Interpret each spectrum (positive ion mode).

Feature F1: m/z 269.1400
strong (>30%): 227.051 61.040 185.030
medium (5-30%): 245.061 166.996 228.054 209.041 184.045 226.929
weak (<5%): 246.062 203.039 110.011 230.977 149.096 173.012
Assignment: Not annotated. tR 0.2 min.

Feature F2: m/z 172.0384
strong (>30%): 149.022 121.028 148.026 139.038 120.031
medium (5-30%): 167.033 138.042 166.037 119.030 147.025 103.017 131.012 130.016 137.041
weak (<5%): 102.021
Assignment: Unknown. tR 0.2 min.

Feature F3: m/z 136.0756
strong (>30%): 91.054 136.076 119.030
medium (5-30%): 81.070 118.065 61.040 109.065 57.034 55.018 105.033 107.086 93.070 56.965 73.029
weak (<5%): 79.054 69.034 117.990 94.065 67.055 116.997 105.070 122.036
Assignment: The ion is C8H10NO+. tR 0.2 min.
Peak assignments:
- 55.018 C3H3O+ loss of C5H7N
- 57.034 C3H5O+ loss of C5H5N
- 67.055 C5H7+ loss of C3H3NO
- 69.034 C4H5O+ loss of C4H5N
- 79.054 C6H7+ loss of C2H3NO
- 81.070 C6H9+ loss of C2HNO
- 91.054 C7H7+ loss of CH3NO
- 93.070 C7H9+ loss of HNCO
- 94.065 C6H8N+ loss of C2H2O
- 105.033 C7H5O+ loss of CH5N
- 109.065 C7H9O+ loss of HCN
- 118.065 C8H8N+ loss of H2O
- 136.076 C8H10NO+ precursor

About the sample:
Species: Homo sapiens
Instrument: Q Exactive
Preparation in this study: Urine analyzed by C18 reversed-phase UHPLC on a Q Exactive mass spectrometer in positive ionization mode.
Method: C18 RP-UHPLC positive mode, Q Exactive
Material: urine
Clinical group: type 1 diabetes
Project: SEED Grants - - Urine
Tags: GNPS, Urine, SEED Grants, Metabolomics
Accession: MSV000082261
